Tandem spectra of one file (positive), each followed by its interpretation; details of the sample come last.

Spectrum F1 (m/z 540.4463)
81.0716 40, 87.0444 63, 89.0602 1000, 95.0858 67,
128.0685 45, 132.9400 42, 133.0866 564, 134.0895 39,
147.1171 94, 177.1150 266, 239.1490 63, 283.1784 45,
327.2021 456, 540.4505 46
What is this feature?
Ion formula C28H62NO8+; adduct and structure open. Class: Organooxygen compounds. (p = 0.98).
Assigned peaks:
  m/z 540.4505 precursor
  m/z 327.2021 C14H31O8+
  m/z 283.1784 C12H27O7+
  m/z 239.1490 C10H23O6+
  m/z 147.1171 C11H15+
  m/z 95.0858 C7H11+
  m/z 87.0444 C4H7O2+

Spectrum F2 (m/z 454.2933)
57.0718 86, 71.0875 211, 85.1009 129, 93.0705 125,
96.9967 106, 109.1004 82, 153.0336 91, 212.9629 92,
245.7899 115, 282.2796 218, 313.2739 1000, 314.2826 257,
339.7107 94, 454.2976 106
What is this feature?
Level 3: LPE 16:0 | C21H44NO7P | [M+H]+.
Assigned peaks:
  m/z 454.2976 precursor
  m/z 313.2739 C19H37O3+ (C2H8NO4P lost)
  m/z 282.2796 C18H36NO+ (C3H9O6P lost)
  m/z 93.0705 C7H9+
  m/z 85.1009 C6H13+

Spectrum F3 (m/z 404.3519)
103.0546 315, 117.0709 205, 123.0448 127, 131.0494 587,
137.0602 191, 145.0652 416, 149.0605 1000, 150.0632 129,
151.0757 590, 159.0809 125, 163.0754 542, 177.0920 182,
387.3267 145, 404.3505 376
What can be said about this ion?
Ion formula C26H46NO2+; adduct and structure open. (p = 1.00).
Assigned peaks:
  m/z 404.3505 precursor
  m/z 387.3267 C26H43O2+ (NH3 lost)
  m/z 177.0920 C11H13O2+
  m/z 163.0754 C10H11O2+
  m/z 159.0809 C11H11O+
  m/z 151.0757 C9H11O2+
  m/z 149.0605 C9H9O2+
  m/z 145.0652 C10H9O+
  m/z 137.0602 C8H9O2+
  m/z 131.0494 C9H7O+
  m/z 123.0448 C7H7O2+
  m/z 117.0709 C9H9+
  m/z 103.0546 C8H7+

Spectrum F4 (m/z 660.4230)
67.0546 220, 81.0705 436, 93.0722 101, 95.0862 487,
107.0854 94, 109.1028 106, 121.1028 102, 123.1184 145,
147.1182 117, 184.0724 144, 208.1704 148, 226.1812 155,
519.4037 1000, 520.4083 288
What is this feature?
Ion formula C34H63NO9P+; adduct and structure open. Class: Glycerophospholipids. (p = 0.92).
Assigned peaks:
  m/z 519.4037 C32H55O5+ (C2H8NO4P lost)
  m/z 226.1812 C13H24NO2+
  m/z 208.1704 C13H22NO+
  m/z 147.1182 C11H15+
  m/z 123.1184 C9H15+
  m/z 121.1028 C9H13+
  m/z 109.1028 C8H13+
  m/z 107.0854 C8H11+
  m/z 95.0862 C7H11+
  m/z 81.0705 C6H9+
  m/z 67.0546 C5H7+

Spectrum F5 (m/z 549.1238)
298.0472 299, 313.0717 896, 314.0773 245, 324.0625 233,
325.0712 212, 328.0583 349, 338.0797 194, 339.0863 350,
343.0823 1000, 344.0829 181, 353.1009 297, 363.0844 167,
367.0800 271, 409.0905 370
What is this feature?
C25H25O14+; most likely C25H24O14 as [M+H]+. No structure assigned. (p = 0.98).
Possible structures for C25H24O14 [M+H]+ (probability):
  0.12 COc1cc(-c2cc(=O)c3c(O)c(C4OC(COC(=O)CC(=O)O)C(O)C(O)C4O)c(O)cc3o2)ccc1O (in silico)
  0.88 other
Assigned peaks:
  m/z 343.0823 C18H15O7+
  m/z 339.0863 C19H15O6+
  m/z 338.0797 C19H14O6+•
  m/z 328.0583 C17H12O7+•
  m/z 325.0712 C18H13O6+
  m/z 324.0625 C18H12O6+•
  m/z 313.0717 C17H13O6+
  m/z 298.0472 C16H10O6+•

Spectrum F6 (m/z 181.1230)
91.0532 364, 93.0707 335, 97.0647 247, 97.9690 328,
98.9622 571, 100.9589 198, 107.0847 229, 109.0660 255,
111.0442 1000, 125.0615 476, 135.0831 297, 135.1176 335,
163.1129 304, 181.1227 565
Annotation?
C11H17O2+; most likely C11H16O2 as [M+H]+. No structure assigned. (p = 0.91).
Assigned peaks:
  m/z 181.1227 precursor
  m/z 163.1129 C11H15O+ (H2O lost)
  m/z 135.1176 C10H15+ (CH2O2 lost)
  m/z 125.0615 C7H9O2+ (C4H8 lost)
  m/z 111.0442 C6H7O2+ (C5H10 lost)
  m/z 109.0660 C7H9O+ (C4H8O lost)
  m/z 97.0647 C6H9O+ (C5H8O lost)
  m/z 93.0707 C7H9+ (C4H8O2 lost)

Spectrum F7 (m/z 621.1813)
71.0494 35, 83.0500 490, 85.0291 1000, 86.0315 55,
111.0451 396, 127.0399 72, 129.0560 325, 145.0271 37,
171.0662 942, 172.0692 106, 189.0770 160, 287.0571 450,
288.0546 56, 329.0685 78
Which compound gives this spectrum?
Ion formula C29H33O15+; adduct and structure open. Class: Flavonoids. (p = 1.00).
Assigned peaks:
  m/z 329.0685 C17H13O7+
  m/z 287.0571 C15H11O6+
  m/z 189.0770 C8H13O5+
  m/z 171.0662 C8H11O4+
  m/z 129.0560 C6H9O3+
  m/z 127.0399 C6H7O3+
  m/z 111.0451 C6H7O2+
  m/z 85.0291 C4H5O2+
  m/z 83.0500 C5H7O+

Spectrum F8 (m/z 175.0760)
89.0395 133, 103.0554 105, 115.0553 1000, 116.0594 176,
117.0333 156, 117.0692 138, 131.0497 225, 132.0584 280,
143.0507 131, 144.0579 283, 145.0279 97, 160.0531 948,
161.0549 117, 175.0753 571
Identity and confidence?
Ion formula C11H11O2+; adduct and structure open. (p = 1.00).
Assigned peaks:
  m/z 175.0753 precursor
  m/z 160.0531 C10H8O2+•
  m/z 144.0579 C10H8O+•
  m/z 143.0507 C10H7O+ (CH4O lost)
  m/z 132.0584 C9H8O+•
  m/z 131.0497 C9H7O+ (C2H4O lost)
  m/z 117.0333 C8H5O+ (C3H6O lost)
  m/z 115.0553 C9H7+ (C2H4O2 lost)
  m/z 103.0554 C8H7+ (C3H4O2 lost)
  m/z 89.0395 C7H5+ (C4H6O2 lost)

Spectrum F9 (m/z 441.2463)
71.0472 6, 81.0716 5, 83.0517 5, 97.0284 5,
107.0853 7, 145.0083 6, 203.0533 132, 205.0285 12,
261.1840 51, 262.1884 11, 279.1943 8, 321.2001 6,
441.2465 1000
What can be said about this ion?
C21H38NaO8+; most likely C21H38O8 as [M+Na]+. No structure assigned. (p = 0.96).
Assigned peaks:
  m/z 441.2465 precursor
  m/z 279.1943 C15H28NaO3+ (C6H10O5 lost)
  m/z 261.1840 C15H26NaO2+ (C6H12O6 lost)
  m/z 203.0533 C6H12NaO6+
  m/z 107.0853 C8H11+
  m/z 97.0284 C5H5O2+

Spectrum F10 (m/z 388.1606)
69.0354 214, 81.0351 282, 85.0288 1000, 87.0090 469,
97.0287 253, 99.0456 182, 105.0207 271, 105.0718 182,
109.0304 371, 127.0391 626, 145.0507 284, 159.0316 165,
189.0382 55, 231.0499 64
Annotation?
Ion formula C17H26NO9+; adduct and structure open. (p = 1.00).
Assigned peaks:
  m/z 231.0499 C9H11O7+ (C8H15NO2 lost)
  m/z 159.0316 C9H5NO2+•
  m/z 145.0507 C6H9O4+
  m/z 127.0391 C6H7O3+
  m/z 99.0456 C5H7O2+
  m/z 97.0287 C5H5O2+
  m/z 87.0090 C3H3O3+
  m/z 85.0288 C4H5O2+
  m/z 81.0351 C5H5O+

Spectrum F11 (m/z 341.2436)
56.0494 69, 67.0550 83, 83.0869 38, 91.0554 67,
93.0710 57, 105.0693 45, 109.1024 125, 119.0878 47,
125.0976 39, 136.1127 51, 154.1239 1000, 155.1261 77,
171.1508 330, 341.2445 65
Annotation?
C18H33N2O4+; most likely C18H32N2O4 as [M+H]+. No structure assigned. Class: Fatty Acyls. (p = 0.91).
Assigned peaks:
  m/z 341.2445 precursor
  m/z 171.1508 C9H19N2O+ (C9H14O3 lost)
  m/z 154.1239 C9H16NO+ (C9H17NO3 lost)
  m/z 136.1127 C9H14N+
  m/z 109.1024 C8H13+
  m/z 105.0693 C8H9+
  m/z 93.0710 C7H9+
  m/z 91.0554 C7H7+
  m/z 67.0550 C5H7+
  m/z 56.0494 C3H6N+

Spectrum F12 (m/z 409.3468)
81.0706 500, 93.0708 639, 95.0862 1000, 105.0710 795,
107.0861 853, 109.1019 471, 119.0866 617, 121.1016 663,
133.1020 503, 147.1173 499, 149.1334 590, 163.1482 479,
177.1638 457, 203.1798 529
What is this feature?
Ion formula C29H45O+; adduct and structure open. (p = 1.00).
Assigned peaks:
  m/z 203.1798 C15H23+
  m/z 177.1638 C13H21+
  m/z 163.1482 C12H19+
  m/z 149.1334 C11H17+
  m/z 147.1173 C11H15+
  m/z 133.1020 C10H13+
  m/z 121.1016 C9H13+
  m/z 119.0866 C9H11+
  m/z 109.1019 C8H13+
  m/z 107.0861 C8H11+
  m/z 105.0710 C8H9+
  m/z 95.0862 C7H11+
  m/z 93.0708 C7H9+
  m/z 81.0706 C6H9+

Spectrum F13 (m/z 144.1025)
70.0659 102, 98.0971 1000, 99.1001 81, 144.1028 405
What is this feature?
Ion formula C7H14NO2+; adduct and structure open. (p = 1.00).
Assigned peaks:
  m/z 144.1028 precursor
  m/z 98.0971 C6H12N+ (CH2O2 lost)
  m/z 70.0659 C4H8N+ (C3H6O2 lost)

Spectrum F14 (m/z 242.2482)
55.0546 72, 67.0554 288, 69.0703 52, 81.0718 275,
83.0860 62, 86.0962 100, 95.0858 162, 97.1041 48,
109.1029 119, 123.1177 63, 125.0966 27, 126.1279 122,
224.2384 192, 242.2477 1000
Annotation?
C15H32NO+; most likely C15H31NO as [M+H]+. No structure assigned. (p = 0.91).
Assigned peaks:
  m/z 242.2477 precursor
  m/z 224.2384 C15H30N+ (H2O lost)
  m/z 126.1279 C8H16N+ (C7H16O lost)
  m/z 125.0966 C8H13O+ (C7H19N lost)
  m/z 123.1177 C9H15+ (C6H17NO lost)
  m/z 109.1029 C8H13+ (C7H19NO lost)
  m/z 95.0858 C7H11+ (C8H21NO lost)
  m/z 86.0962 C5H12N+ (C10H20O lost)
  m/z 83.0860 C6H11+ (C9H21NO lost)
  m/z 69.0703 C5H9+ (C10H23NO lost)
  m/z 67.0554 C5H7+ (C10H25NO lost)
  m/z 55.0546 C4H7+ (C11H25NO lost)

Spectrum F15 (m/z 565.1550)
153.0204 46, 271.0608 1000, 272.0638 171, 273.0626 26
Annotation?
Ion formula C26H29O14+; adduct and structure open. (p = 1.00).
Possible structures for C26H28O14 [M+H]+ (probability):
  0.11 Apiin, O=c1cc(-c2ccc(O)cc2)oc2cc(OC3OC(CO)C(O)C(O)C3OC3OCC(O)(CO)C3O)cc(O)c12
  0.89 other
Assigned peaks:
  m/z 271.0608 C15H11O5+

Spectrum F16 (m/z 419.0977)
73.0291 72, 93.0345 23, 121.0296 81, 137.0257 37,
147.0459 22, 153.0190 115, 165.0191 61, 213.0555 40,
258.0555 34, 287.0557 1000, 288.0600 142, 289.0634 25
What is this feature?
[M+H]+, C20H18O10, O=c1c(OC2OCC(O)C(O)C2O)c(-c2ccc(O)cc2)oc2cc(O)cc(O)c12, Kaempferol-3-O-arabinoside [level 2] Alternative with the same formula: Juglanin (O=c1c(OC2OC(CO)C(O)C2O)c(-c2ccc(O)cc2)oc2cc(O)cc(O)c12). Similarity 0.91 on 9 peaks.
Assigned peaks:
  m/z 287.0557 C15H11O6+ (C5H8O4 lost)
  m/z 213.0555 C13H9O3+
  m/z 165.0191 C8H5O4+
  m/z 153.0190 C7H5O4+
  m/z 121.0296 C7H5O2+
  m/z 73.0291 C3H5O2+

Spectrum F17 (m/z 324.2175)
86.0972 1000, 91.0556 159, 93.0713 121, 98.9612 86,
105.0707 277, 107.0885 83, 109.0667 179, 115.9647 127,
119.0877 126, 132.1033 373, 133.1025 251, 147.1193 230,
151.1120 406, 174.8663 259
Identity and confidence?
Formula C18H29NO4, ion [M+H]+. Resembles JA-L-Ile (CCC=CCC1C(=O)CCC1CC(=O)NC(C(=O)O)C(C)CC) but not peak for peak; possibly an isomer. (Organic acids and derivatives / Carboxylic acids and derivatives).
Assigned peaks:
  m/z 151.1120 C10H15O+ (C8H15NO3 lost)
  m/z 133.1025 C10H13+ (C8H17NO4 lost)
  m/z 132.1033 C6H14NO2+ (C12H16O2 lost)
  m/z 105.0707 C8H9+
  m/z 93.0713 C7H9+
  m/z 91.0556 C7H7+
  m/z 86.0972 C5H12N+

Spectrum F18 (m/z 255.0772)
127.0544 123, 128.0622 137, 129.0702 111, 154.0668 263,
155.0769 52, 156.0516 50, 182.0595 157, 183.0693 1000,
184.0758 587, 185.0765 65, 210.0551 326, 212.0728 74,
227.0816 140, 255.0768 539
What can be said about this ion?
The ion is best explained as C14H11N2O3+.
Assigned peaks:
  m/z 255.0768 precursor
  m/z 227.0816 C13H11N2O2+ (CO lost)
  m/z 212.0728 C13H10NO2+ (HNCO lost)
  m/z 210.0551 C13H8NO2+ (CH3NO lost)
  m/z 184.0758 C12H10NO+ (C2HNO2 lost)
  m/z 183.0693 C12H9NO+•
  m/z 154.0668 C11H8N+ (C3H3NO3 lost)
  m/z 129.0702 C10H9+ (C4H2N2O3 lost)
  m/z 128.0622 C10H8+•
  m/z 127.0544 C10H7+ (C4H4N2O3 lost)

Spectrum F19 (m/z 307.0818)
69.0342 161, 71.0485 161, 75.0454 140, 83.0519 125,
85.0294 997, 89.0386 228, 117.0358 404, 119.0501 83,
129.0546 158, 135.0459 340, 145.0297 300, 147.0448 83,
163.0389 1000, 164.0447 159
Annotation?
Ion formula C15H15O7+; adduct and structure open. (p = 0.96).
Assigned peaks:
  m/z 163.0389 C9H7O3+ (C6H8O4 lost)
  m/z 147.0448 C9H7O2+ (C6H8O5 lost)
  m/z 145.0297 C9H5O2+ (C6H10O5 lost)
  m/z 135.0459 C8H7O2+ (C7H8O5 lost)
  m/z 129.0546 C6H9O3+ (C9H6O4 lost)
  m/z 119.0501 C8H7O+ (C7H8O6 lost)
  m/z 89.0386 C7H5+
  m/z 85.0294 C4H5O2+
  m/z 75.0454 C3H7O2+
  m/z 71.0485 C4H7O+
  m/z 69.0342 C4H5O+

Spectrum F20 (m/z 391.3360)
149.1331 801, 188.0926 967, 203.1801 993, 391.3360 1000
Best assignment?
Ion formula C29H43+; adduct and structure open. This ion alone may not settle the call. (p = 0.93).
Assigned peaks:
  m/z 391.3360 precursor
  m/z 203.1801 C15H23+ (C14H20 lost)
  m/z 149.1331 C11H17+

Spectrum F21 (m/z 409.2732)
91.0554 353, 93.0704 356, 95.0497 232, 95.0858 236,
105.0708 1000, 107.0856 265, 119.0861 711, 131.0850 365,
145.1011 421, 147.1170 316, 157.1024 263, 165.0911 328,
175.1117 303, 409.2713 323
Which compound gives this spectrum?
C27H37O3+; most likely C27H36O3 as [M+H]+. No structure assigned. (p = 0.78).
Possible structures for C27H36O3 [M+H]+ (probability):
  0.22 Apo-10'-violaxanthal, CC(C=CC=O)=CC=CC=C(C)C=CC=C(C)C=CC12OC1(C)CC(O)CC2(C)C
  0.05 CC(C=CC=O)=CC=CC=C(C)C=CC=C(C)C1C=C2C(C)(C)CC(O)CC2(C)O1 (in silico)
  0.03 CC(=O)CCCC(C)(C)C(=O)C=CC(C)=CC=CC(C)=CC=CC=C(C)C=CC=O
  0.70 other
Assigned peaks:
  m/z 409.2713 precursor
  m/z 175.1117 C12H15O+
  m/z 165.0911 C10H13O2+
  m/z 157.1024 C12H13+
  m/z 147.1170 C11H15+
  m/z 145.1011 C11H13+
  m/z 119.0861 C9H11+
  m/z 107.0856 C8H11+
  m/z 105.0708 C8H9+
  m/z 95.0858 C7H11+
  m/z 95.0497 C6H7O+
  m/z 93.0704 C7H9+
  m/z 91.0554 C7H7+

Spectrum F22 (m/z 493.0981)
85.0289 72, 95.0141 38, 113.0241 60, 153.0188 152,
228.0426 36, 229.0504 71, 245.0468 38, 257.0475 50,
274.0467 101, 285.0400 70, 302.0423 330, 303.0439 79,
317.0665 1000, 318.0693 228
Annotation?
Ion formula C22H21O13+; adduct and structure open. Class: Flavonoids. (p = 1.00).
Assigned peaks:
  m/z 317.0665 C16H13O7+ (C6H8O6 lost)
  m/z 302.0423 C15H10O7+•
  m/z 285.0400 C15H9O6+
  m/z 257.0475 C14H9O5+
  m/z 229.0504 C13H9O4+
  m/z 153.0188 C7H5O4+
  m/z 113.0241 C5H5O3+
  m/z 85.0289 C4H5O2+

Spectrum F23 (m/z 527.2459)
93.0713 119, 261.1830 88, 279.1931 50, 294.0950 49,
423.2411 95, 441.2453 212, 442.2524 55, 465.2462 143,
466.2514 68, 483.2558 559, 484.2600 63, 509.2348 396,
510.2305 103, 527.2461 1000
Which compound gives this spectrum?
Ion formula C24H40NaO11+; adduct and structure open. (p = 0.93).
Assigned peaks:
  m/z 527.2461 precursor
  m/z 483.2558 C23H40NaO9+ (CO2 lost)
  m/z 465.2462 C23H38NaO8+ (CH2O3 lost)
  m/z 441.2453 C21H38NaO8+ (C3H2O3 lost)
  m/z 423.2411 C23H35O7+ (CH5NaO4 lost)
  m/z 279.1931 C15H28NaO3+
  m/z 261.1830 C15H26NaO2+
  m/z 93.0713 C7H9+

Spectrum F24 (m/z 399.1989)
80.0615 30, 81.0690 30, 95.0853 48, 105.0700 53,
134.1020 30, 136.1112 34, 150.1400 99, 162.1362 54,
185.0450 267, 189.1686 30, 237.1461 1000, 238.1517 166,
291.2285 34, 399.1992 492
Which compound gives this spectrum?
C18H32NaO8+; most likely C18H32O8 as [M+Na]+. No structure assigned. Class: Fatty Acyls. (p = 0.93).
Assigned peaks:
  m/z 399.1992 precursor
  m/z 237.1461 C12H22NaO3+ (C6H10O5 lost)
  m/z 185.0450 C8H9O5+
  m/z 105.0700 C8H9+
  m/z 95.0853 C7H11+

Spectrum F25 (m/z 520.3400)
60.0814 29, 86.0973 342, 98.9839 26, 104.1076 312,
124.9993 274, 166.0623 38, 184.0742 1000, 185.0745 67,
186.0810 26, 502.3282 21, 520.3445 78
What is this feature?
lysophosphatidylcholine; LPC 18:2; C26H50NO7P; [M+H]+.
Assigned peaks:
  m/z 520.3445 precursor
  m/z 184.0742 C5H15NO4P+
  m/z 104.1076 C5H14NO+
  m/z 86.0973 C5H12N+
